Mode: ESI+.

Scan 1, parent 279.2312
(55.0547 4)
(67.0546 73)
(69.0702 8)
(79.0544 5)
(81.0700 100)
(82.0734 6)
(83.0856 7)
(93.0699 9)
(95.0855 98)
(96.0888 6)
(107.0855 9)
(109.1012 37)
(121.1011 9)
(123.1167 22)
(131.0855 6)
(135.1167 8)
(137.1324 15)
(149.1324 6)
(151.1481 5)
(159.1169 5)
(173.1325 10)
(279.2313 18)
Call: The ion is C18H31O2+. Estimated probability 1.00. RT = 4.1 min.
Peaks:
  55.0547 = C4H7+
  67.0546 = C5H7+
  69.0702 = C5H9+
  79.0544 = C6H7+
  81.0700 = C6H9+
  83.0856 = C6H11+
  93.0699 = C7H9+
  95.0855 = C7H11+
  107.0855 = C8H11+
  109.1012 = C8H13+
  121.1011 = C9H13+
  123.1167 = C9H15+
  131.0855 = C10H11+
  135.1167 = C10H15+
  137.1324 = C10H17+
  149.1324 = C11H17+
  151.1481 = C11H19+
  279.2313 = precursor

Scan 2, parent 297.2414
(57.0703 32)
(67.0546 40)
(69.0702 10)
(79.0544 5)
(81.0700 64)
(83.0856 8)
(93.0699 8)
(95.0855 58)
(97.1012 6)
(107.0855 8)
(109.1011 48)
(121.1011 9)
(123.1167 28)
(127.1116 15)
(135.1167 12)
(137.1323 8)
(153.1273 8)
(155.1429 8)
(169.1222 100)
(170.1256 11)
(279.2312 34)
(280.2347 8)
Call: The ion is C18H33O3+. Estimated probability 1.00. RT = 4.4 min.
Peaks:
  57.0703 = C4H9+
  67.0546 = C5H7+
  69.0702 = C5H9+
  79.0544 = C6H7+
  81.0700 = C6H9+
  83.0856 = C6H11+
  93.0699 = C7H9+
  95.0855 = C7H11+
  97.1012 = C7H13+
  107.0855 = C8H11+
  109.1011 = C8H13+
  121.1011 = C9H13+
  123.1167 = C9H15+
  127.1116 = C8H15O+
  135.1167 = C10H15+
  137.1323 = C10H17+
  153.1273 = C10H17O+
  155.1429 = C10H19O+
  169.1222 = C10H17O2+
  279.2312 = C18H31O2+

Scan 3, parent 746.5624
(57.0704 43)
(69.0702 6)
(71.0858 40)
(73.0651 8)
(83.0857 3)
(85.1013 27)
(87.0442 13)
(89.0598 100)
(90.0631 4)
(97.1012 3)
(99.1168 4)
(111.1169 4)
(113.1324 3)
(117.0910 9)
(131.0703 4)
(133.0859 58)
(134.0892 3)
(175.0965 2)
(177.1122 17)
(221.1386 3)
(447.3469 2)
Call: Likely formula C37H76O13 ([M+NH4]+, ion C37H80NO13+). Class: Organooxygen compounds. Estimated probability 0.98. RT = 4.5 min.
Peaks:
  57.0704 = C4H9+
  69.0702 = C5H9+
  71.0858 = C5H11+
  73.0651 = C4H9O+
  85.1013 = C6H13+
  87.0442 = C4H7O2+
  89.0598 = C4H9O2+
  111.1169 = C8H15+
  117.0910 = C6H13O2+
  133.0859 = C6H13O3+
  177.1122 = C8H17O4+
Chance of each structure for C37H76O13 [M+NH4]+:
  CCCCCCCCCCCCCOCCOCCOCCOCCOCCOCCOCCOCCOCCOCCOCCOCCO: 30%
  CC(C)CCCCCCCCCCOCCOCCOCCOCCOCCOCCOCCOCCOCCOCCOCCOCCO: 6%
  none of these: 64%

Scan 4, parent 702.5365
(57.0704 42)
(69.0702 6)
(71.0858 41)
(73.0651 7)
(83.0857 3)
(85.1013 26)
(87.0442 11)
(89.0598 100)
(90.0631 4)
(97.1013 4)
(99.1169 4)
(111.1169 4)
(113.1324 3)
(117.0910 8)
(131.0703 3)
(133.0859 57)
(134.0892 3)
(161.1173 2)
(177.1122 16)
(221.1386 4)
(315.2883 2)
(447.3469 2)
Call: Likely formula C35H72O12 ([M+NH4]+, ion C35H76NO12+). Estimated probability 0.96. RT = 4.5 min.
Peaks:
  57.0704 = C4H9+
  69.0702 = C5H9+
  71.0858 = C5H11+
  73.0651 = C4H9O+
  85.1013 = C6H13+
  87.0442 = C4H7O2+
  89.0598 = C4H9O2+
  99.1169 = C7H15+
  111.1169 = C8H15+
  117.0910 = C6H13O2+
  133.0859 = C6H13O3+
  177.1122 = C8H17O4+
Chance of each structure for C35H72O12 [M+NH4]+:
  CCCCCCCCCCCCCOCCOCCOCCOCCOCCOCCOCCOCCOCCOCCOCCO: 30%
  CC(C)CCCCCCCCCCOCCOCCOCCOCCOCCOCCOCCOCCOCCOCCOCCO: 8%
  none of these: 62%

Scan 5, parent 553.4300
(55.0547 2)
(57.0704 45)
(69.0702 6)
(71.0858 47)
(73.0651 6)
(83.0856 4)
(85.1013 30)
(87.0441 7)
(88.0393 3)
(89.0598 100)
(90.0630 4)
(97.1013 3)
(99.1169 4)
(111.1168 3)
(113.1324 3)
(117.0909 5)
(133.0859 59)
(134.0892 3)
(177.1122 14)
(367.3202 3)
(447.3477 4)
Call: Likely formula C29H60O9 ([M+H]+, ion C29H61O9+). Class: Organooxygen compounds. Estimated probability 0.99. RT = 4.6 min.
Peaks:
  57.0704 = C4H9+
  69.0702 = C5H9+
  71.0858 = C5H11+
  73.0651 = C4H9O+
  85.1013 = C6H13+
  87.0441 = C4H7O2+
  89.0598 = C4H9O2+
  99.1169 = C7H15+
  117.0909 = C6H13O2+
  133.0859 = C6H13O3+
  177.1122 = C8H17O4+
Chance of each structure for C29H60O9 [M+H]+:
  CCCCCCCCCCCCCOCCOCCOCCOCCOCCOCCOCCOCCO: 27%
  CCCCCCC(C)CCCCCOCCOCCOCCOCCOCCOCCOCCOCCO (in silico): 3%
  none of these: 70%

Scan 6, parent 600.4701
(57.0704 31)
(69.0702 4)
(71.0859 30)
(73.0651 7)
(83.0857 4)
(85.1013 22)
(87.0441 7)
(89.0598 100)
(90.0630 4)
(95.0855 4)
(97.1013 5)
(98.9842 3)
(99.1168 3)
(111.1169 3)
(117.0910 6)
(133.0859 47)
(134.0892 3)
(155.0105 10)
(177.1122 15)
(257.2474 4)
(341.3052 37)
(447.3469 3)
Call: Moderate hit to Polidocanol, CCCCCCCCCCCCOCCOCCOCCOCCOCCOCCOCCOCCOCCO; C30H62O10 as [M+NH4]+. The formula is firmer than the structure. Chain isomers are possible. Belongs to Organic oxygen compounds > Organooxygen compounds. RT = 4.6 min.
Peaks:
  57.0704 = C4H9+
  69.0702 = C5H9+
  71.0859 = C5H11+
  73.0651 = C4H9O+
  83.0857 = C6H11+
  85.1013 = C6H13+
  87.0441 = C4H7O2+
  89.0598 = C4H9O2+
  97.1013 = C7H13+
  99.1168 = C7H15+
  111.1169 = C8H15+
  117.0910 = C6H13O2+
  133.0859 = C6H13O3+
  177.1122 = C8H17O4+
  257.2474 = C16H33O2+

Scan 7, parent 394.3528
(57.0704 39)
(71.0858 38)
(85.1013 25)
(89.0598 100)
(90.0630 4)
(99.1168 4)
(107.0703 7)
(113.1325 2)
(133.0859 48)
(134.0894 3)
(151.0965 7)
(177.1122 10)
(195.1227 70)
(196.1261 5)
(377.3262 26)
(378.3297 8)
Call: Likely formula C21H44O5 ([M+NH4]+, ion C21H48NO5+). Class: Organooxygen compounds. Estimated probability 0.99. RT = 4.8 min.
Peaks:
  57.0704 = C4H9+
  71.0858 = C5H11+
  85.1013 = C6H13+
  107.0703 = C4H11O3+
  151.0965 = C6H15O4+
  195.1227 = C8H19O5+
  377.3262 = C21H45O5+
Chance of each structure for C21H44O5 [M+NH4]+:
  2-[2-[2-(2-tridecoxyethoxy)ethoxy]ethoxy]ethanol, CCCCCCCCCCCCCOCCOCCOCCOCCO: 30%
  2-[2-[2-[2-(11-methyldodecoxy)ethoxy]ethoxy]ethoxy]ethanol, CC(C)CCCCCCCCCCOCCOCCOCCOCCO: 5%
  none of these: 65%

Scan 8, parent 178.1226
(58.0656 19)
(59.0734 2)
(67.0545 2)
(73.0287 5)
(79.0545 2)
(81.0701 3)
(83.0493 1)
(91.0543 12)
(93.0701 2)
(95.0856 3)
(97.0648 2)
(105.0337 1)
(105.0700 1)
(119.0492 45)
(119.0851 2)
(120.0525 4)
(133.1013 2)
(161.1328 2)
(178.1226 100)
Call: The ion is C11H16NO+. Estimated probability 1.00. RT = 4.8 min.
Peaks:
  58.0656 = C3H8N+
  67.0545 = C5H7+
  79.0545 = C6H7+
  81.0701 = C6H9+
  91.0543 = C7H7+
  95.0856 = C7H11+
  119.0492 = C8H7O+
  133.1013 = C10H13+
  178.1226 = precursor
Chance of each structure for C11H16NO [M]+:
  (2-formylphenyl)methyl-trimethylazanium, C[N+](C)(C)Cc1ccccc1C=O: 16%
  trimethyl(phenacyl)azanium, C[N+](C)(C)CC(=O)c1ccccc1: 9%
  (3-formylphenyl)methyl-trimethylazanium, C[N+](C)(C)Cc1cccc(C=O)c1: 6%
  none of these: 69%

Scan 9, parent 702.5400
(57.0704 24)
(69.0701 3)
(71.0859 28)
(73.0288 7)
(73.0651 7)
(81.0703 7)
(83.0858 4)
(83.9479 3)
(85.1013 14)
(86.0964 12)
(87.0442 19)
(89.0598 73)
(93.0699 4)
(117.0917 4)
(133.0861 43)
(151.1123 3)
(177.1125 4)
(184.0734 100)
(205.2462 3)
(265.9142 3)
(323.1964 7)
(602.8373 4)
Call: The ion is best explained as C39H77NO7P+. RT = 4.9 min.
Peaks:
  57.0704 = C4H9+
  71.0859 = C5H11+
  73.0288 = C3H5O2+
  73.0651 = C4H9O+
  81.0703 = C6H9+
  83.0858 = C6H11+
  85.1013 = C6H13+
  86.0964 = C5H12N+
  87.0442 = C4H7O2+
  93.0699 = C7H9+
  184.0734 = C5H15NO4P+
  323.1964 = C15H32O5P+

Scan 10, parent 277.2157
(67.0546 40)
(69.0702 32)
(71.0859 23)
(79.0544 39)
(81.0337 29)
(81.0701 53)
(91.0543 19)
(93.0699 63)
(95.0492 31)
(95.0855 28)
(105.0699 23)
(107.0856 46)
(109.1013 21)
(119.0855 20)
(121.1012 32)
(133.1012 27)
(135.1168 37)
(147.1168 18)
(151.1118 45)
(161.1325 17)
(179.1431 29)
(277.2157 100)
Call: The ion is C18H29O2+. Possibly formed in the source. Estimated probability 1.00. RT = 4.9 min.
Peaks:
  67.0546 = C5H7+
  69.0702 = C5H9+
  71.0859 = C5H11+
  79.0544 = C6H7+
  81.0337 = C5H5O+
  81.0701 = C6H9+
  91.0543 = C7H7+
  93.0699 = C7H9+
  95.0492 = C6H7O+
  95.0855 = C7H11+
  105.0699 = C8H9+
  107.0856 = C8H11+
  109.1013 = C8H13+
  119.0855 = C9H11+
  121.1012 = C9H13+
  133.1012 = C10H13+
  135.1168 = C10H15+
  147.1168 = C11H15+
  151.1118 = C10H15O+
  161.1325 = C12H17+
  179.1431 = C12H19O+
  277.2157 = precursor

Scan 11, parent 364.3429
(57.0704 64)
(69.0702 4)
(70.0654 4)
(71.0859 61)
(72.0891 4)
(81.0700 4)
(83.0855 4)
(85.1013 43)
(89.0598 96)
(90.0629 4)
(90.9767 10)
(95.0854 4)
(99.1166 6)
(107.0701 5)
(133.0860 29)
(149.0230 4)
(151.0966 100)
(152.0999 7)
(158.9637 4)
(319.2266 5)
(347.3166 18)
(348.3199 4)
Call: Likely formula C20H42O4 ([M+NH4]+, ion C20H46NO4+). Class: Organooxygen compounds. Estimated probability 0.98. RT = 4.9 min.
Peaks:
  57.0704 = C4H9+
  69.0702 = C5H9+
  71.0859 = C5H11+
  85.1013 = C6H13+
  95.0854 = C7H11+
  99.1166 = C7H15+
  107.0701 = C4H11O3+
  151.0966 = C6H15O4+
  347.3166 = C20H43O4+
Chance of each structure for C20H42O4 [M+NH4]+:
  2-[2-(2-tetradecoxyethoxy)ethoxy]ethanol, CCCCCCCCCCCCCCOCCOCCOCCO: 44%
  none of these: 56%

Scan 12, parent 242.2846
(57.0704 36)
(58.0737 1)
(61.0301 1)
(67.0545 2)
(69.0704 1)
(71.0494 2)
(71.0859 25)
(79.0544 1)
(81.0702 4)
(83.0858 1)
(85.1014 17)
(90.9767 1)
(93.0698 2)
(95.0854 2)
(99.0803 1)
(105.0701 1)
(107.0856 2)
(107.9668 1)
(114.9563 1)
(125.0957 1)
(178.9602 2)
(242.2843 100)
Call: The ion is C16H36N+. Estimated probability 1.00. RT = 4.9 min.
Peaks:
  57.0704 = C4H9+
  69.0704 = C5H9+
  71.0859 = C5H11+
  85.1014 = C6H13+
  242.2843 = precursor

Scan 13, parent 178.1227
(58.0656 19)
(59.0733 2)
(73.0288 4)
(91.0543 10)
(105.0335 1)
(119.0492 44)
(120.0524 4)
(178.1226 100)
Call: The ion is C11H16NO+. Class: Benzene and substituted derivatives. Estimated probability 1.00. RT = 5.0 min.
Peaks:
  58.0656 = C3H8N+
  91.0543 = C7H7+
  119.0492 = C8H7O+
  178.1226 = precursor
Chance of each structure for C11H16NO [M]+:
  (3-formylphenyl)methyl-trimethylazanium, C[N+](C)(C)Cc1cccc(C=O)c1: 34%
  (2-formylphenyl)methyl-trimethylazanium, C[N+](C)(C)Cc1ccccc1C=O: 27%
  trimethyl(phenacyl)azanium, C[N+](C)(C)CC(=O)c1ccccc1: 16%
  (4-formylphenyl)methyl-trimethylazanium, C[N+](C)(C)Cc1ccc(C=O)cc1: 4%
  none of these: 19%

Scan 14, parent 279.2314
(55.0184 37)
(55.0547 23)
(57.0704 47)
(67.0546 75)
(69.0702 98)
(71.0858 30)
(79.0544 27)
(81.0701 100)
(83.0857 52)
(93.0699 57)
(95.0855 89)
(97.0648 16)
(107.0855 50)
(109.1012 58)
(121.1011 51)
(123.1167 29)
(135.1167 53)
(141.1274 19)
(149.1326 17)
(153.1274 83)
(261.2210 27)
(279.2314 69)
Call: The ion is C18H31O2+. Class: Fatty Acyls. Estimated probability 1.00. RT = 5.0 min.
Peaks:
  55.0184 = C3H3O+
  55.0547 = C4H7+
  57.0704 = C4H9+
  67.0546 = C5H7+
  69.0702 = C5H9+
  71.0858 = C5H11+
  79.0544 = C6H7+
  81.0701 = C6H9+
  83.0857 = C6H11+
  93.0699 = C7H9+
  95.0855 = C7H11+
  97.0648 = C6H9O+
  107.0855 = C8H11+
  109.1012 = C8H13+
  121.1011 = C9H13+
  123.1167 = C9H15+
  135.1167 = C10H15+
  141.1274 = C9H17O+
  149.1326 = C11H17+
  153.1274 = C10H17O+
  261.2210 = C18H29O+
  279.2314 = precursor

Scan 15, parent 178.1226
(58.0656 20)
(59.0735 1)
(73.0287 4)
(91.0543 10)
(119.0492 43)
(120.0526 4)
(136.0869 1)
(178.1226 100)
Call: The ion is C11H16NO+. Estimated probability 1.00. RT = 5.2 min.
Peaks:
  58.0656 = C3H8N+
  91.0543 = C7H7+
  119.0492 = C8H7O+
  178.1226 = precursor
Chance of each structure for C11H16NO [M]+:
  (3-formylphenyl)methyl-trimethylazanium, C[N+](C)(C)Cc1cccc(C=O)c1: 34%
  (2-formylphenyl)methyl-trimethylazanium, C[N+](C)(C)Cc1ccccc1C=O: 27%
  trimethyl(phenacyl)azanium, C[N+](C)(C)CC(=O)c1ccccc1: 16%
  (4-formylphenyl)methyl-trimethylazanium, C[N+](C)(C)Cc1ccc(C=O)cc1: 4%
  none of these: 19%

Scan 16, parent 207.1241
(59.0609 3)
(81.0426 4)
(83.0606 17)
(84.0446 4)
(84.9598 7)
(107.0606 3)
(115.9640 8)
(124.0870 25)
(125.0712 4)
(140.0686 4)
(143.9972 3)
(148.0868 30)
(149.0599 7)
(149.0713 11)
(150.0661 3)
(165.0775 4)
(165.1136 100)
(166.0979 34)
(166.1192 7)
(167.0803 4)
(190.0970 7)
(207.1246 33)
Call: The ion is C10H15N4O+. Estimated probability 1.00. RT = 5.3 min.
Peaks:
  83.0606 = C4H7N2+
  124.0870 = C6H10N3+
  125.0712 = C6H9N2O+
  148.0868 = C8H10N3+
  149.0713 = C8H9N2O+
  165.0775 = C7H9N4O+
  165.1136 = C8H13N4+
  166.0979 = C8H12N3O+
  190.0970 = C10H12N3O+
  207.1246 = precursor

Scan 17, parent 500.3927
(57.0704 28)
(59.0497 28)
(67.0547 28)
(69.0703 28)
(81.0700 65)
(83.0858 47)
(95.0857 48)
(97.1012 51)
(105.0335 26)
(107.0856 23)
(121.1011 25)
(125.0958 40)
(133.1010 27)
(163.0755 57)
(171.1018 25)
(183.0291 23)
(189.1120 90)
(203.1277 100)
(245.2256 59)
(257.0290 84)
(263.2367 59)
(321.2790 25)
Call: Likely formula C28H50O6 ([M+NH4]+, ion C28H54NO6+). Estimated probability 0.95. RT = 5.4 min.
Peaks:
  57.0704 = C4H9+
  59.0497 = C3H7O+
  67.0547 = C5H7+
  69.0703 = C5H9+
  81.0700 = C6H9+
  83.0858 = C6H11+
  95.0857 = C7H11+
  97.1012 = C7H13+
  105.0335 = C7H5O+
  107.0856 = C8H11+
  121.1011 = C9H13+
  125.0958 = C8H13O+
  133.1010 = C10H13+
  163.0755 = C10H11O2+
  171.1018 = C9H15O3+
  183.0291 = C8H7O5+
  189.1120 = C9H17O4+
  203.1277 = C10H19O4+
  245.2256 = C18H29+
  263.2367 = C18H31O+
  321.2790 = C21H37O2+

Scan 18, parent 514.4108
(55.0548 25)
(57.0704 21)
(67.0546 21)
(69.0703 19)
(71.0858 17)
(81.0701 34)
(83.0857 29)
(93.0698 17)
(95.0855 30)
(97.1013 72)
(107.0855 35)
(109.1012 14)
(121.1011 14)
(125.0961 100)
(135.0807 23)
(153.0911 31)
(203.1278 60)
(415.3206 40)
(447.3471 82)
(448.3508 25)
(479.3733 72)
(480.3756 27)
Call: Likely formula C29H52O6 ([M+NH4]+, ion C29H56NO6+). Class: Fatty Acyls. Estimated probability 0.99. RT = 5.4 min.
Peaks:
  55.0548 = C4H7+
  57.0704 = C4H9+
  67.0546 = C5H7+
  69.0703 = C5H9+
  71.0858 = C5H11+
  81.0701 = C6H9+
  83.0857 = C6H11+
  93.0698 = C7H9+
  95.0855 = C7H11+
  97.1013 = C7H13+
  107.0855 = C8H11+
  109.1012 = C8H13+
  121.1011 = C9H13+
  125.0961 = C8H13O+
  135.0807 = C9H11O+
  153.0911 = C9H13O2+
  203.1278 = C10H19O4+
  415.3206 = C27H43O3+
  447.3471 = C28H47O4+
  479.3733 = C29H51O5+

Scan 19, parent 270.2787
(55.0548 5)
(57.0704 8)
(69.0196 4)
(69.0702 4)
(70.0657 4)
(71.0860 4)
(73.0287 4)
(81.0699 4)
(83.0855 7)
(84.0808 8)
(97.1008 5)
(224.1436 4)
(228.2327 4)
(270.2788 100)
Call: The ion is C17H36NO+. Estimated probability 1.00. RT = 5.6 min.
Peaks:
  55.0548 = C4H7+
  57.0704 = C4H9+
  69.0702 = C5H9+
  70.0657 = C4H8N+
  71.0860 = C5H11+
  81.0699 = C6H9+
  83.0855 = C6H11+
  84.0808 = C5H10N+
  97.1008 = C7H13+
  228.2327 = C14H30NO+
  270.2788 = precursor

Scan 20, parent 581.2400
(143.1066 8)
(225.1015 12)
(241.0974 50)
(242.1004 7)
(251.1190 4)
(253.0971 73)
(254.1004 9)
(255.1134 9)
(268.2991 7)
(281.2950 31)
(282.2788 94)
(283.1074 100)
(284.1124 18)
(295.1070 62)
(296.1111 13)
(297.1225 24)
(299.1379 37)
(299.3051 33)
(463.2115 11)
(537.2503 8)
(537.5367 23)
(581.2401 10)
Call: Unknown. RT = 5.6 min

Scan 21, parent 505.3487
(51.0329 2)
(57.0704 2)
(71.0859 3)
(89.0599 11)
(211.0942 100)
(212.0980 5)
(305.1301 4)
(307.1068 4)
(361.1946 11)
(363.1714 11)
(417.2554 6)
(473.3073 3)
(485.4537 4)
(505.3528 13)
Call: Likely formula C28H50O6 ([M+Na]+, ion C28H50NaO6+). This ion alone may not settle the call. Estimated probability 0.91. RT = 5.7 min.
Peaks:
  211.0942 = C9H16NaO4+
  505.3528 = precursor

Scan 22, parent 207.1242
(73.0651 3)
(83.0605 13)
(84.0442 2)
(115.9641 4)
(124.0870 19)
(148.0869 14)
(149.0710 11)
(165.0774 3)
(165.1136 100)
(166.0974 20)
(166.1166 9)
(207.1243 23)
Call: Likely formula C10H14N4O ([M+H]+, ion C10H15N4O+). Estimated probability 0.80. RT = 5.7 min.
Peaks:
  83.0605 = C4H7N2+
  124.0870 = C6H10N3+
  148.0869 = C8H10N3+
  149.0710 = C8H9N2O+
  165.1136 = C8H13N4+
  166.0974 = C8H12N3O+
  207.1243 = precursor

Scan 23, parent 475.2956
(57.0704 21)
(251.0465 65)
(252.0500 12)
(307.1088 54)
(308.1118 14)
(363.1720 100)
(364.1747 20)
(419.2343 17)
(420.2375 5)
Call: Likely formula C28H43O4P ([M+H]+, ion C28H44O4P+). Estimated probability 0.90. RT = 5.8 min.
Peaks:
  57.0704 = C4H9+
  251.0465 = C12H12O4P+
  307.1088 = C16H20O4P+
  363.1720 = C20H28O4P+
  419.2343 = C24H36O4P+
Chance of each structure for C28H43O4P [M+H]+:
  bis(2,4-ditert-butylphenyl) hydrogen phosphate, CC(C)(C)c1ccc(OP(=O)(O)Oc2ccc(C(C)(C)C)cc2C(C)(C)C)c(C(C)(C)C)c1: 30%
  bis(2,6-ditert-butylphenyl) hydrogen phosphate, CC(C)(C)c1cccc(C(C)(C)C)c1OP(=O)(O)Oc1c(C(C)(C)C)cccc1C(C)(C)C: 7%
  CC(C)(C)CC(C)(C)c1ccc(OP(=O)(O)Oc2ccc(C(C)(C)CC(C)(C)C)cc2)cc1: 4%
  bis(3,5-ditert-butylphenyl) hydrogen phosphate, CC(C)(C)c1cc(OP(=O)(O)Oc2cc(C(C)(C)C)cc(C(C)(C)C)c2)cc(C(C)(C)C)c1: 3%
  none of these: 56%

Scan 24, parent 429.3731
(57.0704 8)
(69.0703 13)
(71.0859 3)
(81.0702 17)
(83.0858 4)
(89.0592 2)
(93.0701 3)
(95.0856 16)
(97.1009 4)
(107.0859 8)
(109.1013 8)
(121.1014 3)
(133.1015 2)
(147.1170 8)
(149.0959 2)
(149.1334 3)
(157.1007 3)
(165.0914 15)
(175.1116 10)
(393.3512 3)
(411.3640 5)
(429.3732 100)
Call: The ion is C29H49O2+. Class: Steroids and steroid derivatives. Estimated probability 1.00. RT = 5.9 min.
Peaks:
  57.0704 = C4H9+
  69.0703 = C5H9+
  71.0859 = C5H11+
  81.0702 = C6H9+
  83.0858 = C6H11+
  93.0701 = C7H9+
  95.0856 = C7H11+
  97.1009 = C7H13+
  107.0859 = C8H11+
  109.1013 = C8H13+
  121.1014 = C9H13+
  133.1015 = C10H13+
  147.1170 = C11H15+
  149.0959 = C10H13O+
  149.1334 = C11H17+
  157.1007 = C12H13+
  165.0914 = C10H13O2+
  175.1116 = C12H15O+
  393.3512 = C29H45+
  411.3640 = C29H47O+
  429.3732 = precursor

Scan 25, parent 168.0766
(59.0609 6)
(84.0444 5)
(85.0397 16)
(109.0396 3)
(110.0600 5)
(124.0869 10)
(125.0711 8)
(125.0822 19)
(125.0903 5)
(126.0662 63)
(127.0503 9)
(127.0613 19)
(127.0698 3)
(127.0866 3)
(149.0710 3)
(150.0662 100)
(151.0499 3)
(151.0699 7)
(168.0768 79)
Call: Likely formula C7H9N3O2 ([M+H]+, ion C7H10N3O2+). Estimated probability 0.95. RT = 5.9 min.
Peaks:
  59.0609 = C2H7N2+
  84.0444 = C4H6NO+
  85.0397 = C3H5N2O+
  110.0600 = C6H8NO+
  124.0869 = C6H10N3+
  125.0711 = C6H9N2O+
  126.0662 = C5H8N3O+
  127.0503 = C5H7N2O2+
  150.0662 = C7H8N3O+
  168.0768 = precursor
Chance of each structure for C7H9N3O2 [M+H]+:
  N-(6-methoxypyrimidin-4-yl)acetamide, COc1cc(NC(C)=O)ncn1: 6%
  CC(=O)c1c(N)nc(C)[nH]c1=O (in silico): 4%
  N-(2-methyl-6-oxo-1H-pyrimidin-4-yl)acetamide, CC(=O)Nc1cc(=O)[nH]c(C)n1 (in silico): 3%
  none of these: 87%

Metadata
Organism: Homo sapiens
Mass spectrometer: Q Exactive
Time: day 9
Method: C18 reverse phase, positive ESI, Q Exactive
Extract: ethanol-water (9:1)
Material: feces
Accession: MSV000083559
